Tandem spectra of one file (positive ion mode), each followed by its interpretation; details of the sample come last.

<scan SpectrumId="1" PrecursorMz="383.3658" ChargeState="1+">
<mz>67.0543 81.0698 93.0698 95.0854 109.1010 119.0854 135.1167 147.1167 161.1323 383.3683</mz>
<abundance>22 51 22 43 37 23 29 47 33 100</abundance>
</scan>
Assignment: Ion formula C28H47+; adduct and structure open. Class: Steroids and steroid derivatives. Estimated probability 1.00. RT = 3.9 min.
Possible structures (probability): Campesterol, CC(C)C(C)CCC(C)C1CCC2C3CC=C4CC(O)CCC4(C)C3CCC12C as [M+H-H2O]+ 26%; 6alpha-hydroxycampestanol, CC(C)C(C)CCC(C)C1CCC2C3CC(O)C4CC(O)CCC4(C)C3CCC12C as [M+H-2H2O]+ 4%; not listed 70%
Peak assignments: m/z 383.3683 C28H47+ precursor; m/z 161.1323 C12H17+; m/z 147.1167 C11H15+; m/z 135.1167 C10H15+; m/z 119.0854 C9H11+; m/z 109.1010 C8H13+; m/z 95.0854 C7H11+; m/z 93.0698 C7H9+; m/z 81.0698 C6H9+; m/z 67.0543 C5H7+

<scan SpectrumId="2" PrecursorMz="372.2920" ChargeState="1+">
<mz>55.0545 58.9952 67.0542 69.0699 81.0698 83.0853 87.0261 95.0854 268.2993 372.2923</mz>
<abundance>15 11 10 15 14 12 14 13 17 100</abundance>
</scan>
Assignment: Formula only (level 4): C21H41NO2S, [M+H]+. RT = 4.0 min.
Peak assignments: m/z 372.2923 C21H42NO2S+ precursor; m/z 268.2993 C18H38N+; m/z 95.0854 C7H11+; m/z 87.0261 C4H7S+; m/z 83.0853 C6H11+; m/z 81.0698 C6H9+; m/z 69.0699 C5H9+; m/z 67.0542 C5H7+; m/z 58.9952 C2H3S+; m/z 55.0545 C4H7+

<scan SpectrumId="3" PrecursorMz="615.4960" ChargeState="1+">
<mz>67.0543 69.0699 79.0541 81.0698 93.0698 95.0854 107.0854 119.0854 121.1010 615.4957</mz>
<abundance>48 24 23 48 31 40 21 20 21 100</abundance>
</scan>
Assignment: C39H67O5+; most likely C39H66O5 as [M+H]+. No structure assigned. Class: Glycerolipids. Estimated probability 0.95. RT = 4.0 min.
Peak assignments: m/z 615.4957 C39H67O5+ precursor; m/z 121.1010 C9H13+; m/z 119.0854 C9H11+; m/z 107.0854 C8H11+; m/z 95.0854 C7H11+; m/z 93.0698 C7H9+; m/z 81.0698 C6H9+; m/z 79.0541 C6H7+; m/z 69.0699 C5H9+; m/z 67.0543 C5H7+

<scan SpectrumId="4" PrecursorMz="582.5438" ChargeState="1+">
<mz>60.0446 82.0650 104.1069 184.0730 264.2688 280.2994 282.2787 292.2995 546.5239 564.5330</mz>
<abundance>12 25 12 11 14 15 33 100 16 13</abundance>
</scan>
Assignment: Lipid Cer 36:1;O3 (C36H71NO4, [M+H]+); chains and positions are not fixed. Estimated probability 0.95. RT = 4.1 min.
Peak assignments: m/z 564.5330 C36H70NO3+; m/z 546.5239 C36H68NO2+; m/z 292.2995 C20H38N+; m/z 282.2787 C18H36NO+; m/z 280.2994 C19H38N+; m/z 264.2688 C18H34N+; m/z 104.1069 C5H14NO+; m/z 82.0650 C5H8N+; m/z 60.0446 C2H6NO+

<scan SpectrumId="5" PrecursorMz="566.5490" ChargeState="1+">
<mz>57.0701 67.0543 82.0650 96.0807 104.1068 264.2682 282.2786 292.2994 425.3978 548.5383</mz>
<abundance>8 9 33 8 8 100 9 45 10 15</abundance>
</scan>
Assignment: Level 3: Cer 36:1;O2 | C36H71NO3 | [M+H]+. Only the total of carbons and double bonds is known. RT = 4.3 min.
Peak assignments: m/z 548.5383 C36H70NO2+; m/z 425.3978 C27H53O3+; m/z 292.2994 C20H38N+; m/z 282.2786 C18H36NO+; m/z 264.2682 C18H34N+; m/z 96.0807 C6H10N+; m/z 82.0650 C5H8N+; m/z 67.0543 C5H7+; m/z 57.0701 C4H9+

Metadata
Species: Mus musculus
Mass spectrometer: Q Exactive
Preparation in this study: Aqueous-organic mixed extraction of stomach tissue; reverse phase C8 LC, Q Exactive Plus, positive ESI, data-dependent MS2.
Sample metadata: method: C8 reverse phase, positive ESI, Q Exactive Plus, ddMS2; health: uninfected; time: 89 days; material: stomach tissue; stomach position: left
Dataset: Mice GIMap Stomach Positive
MassIVE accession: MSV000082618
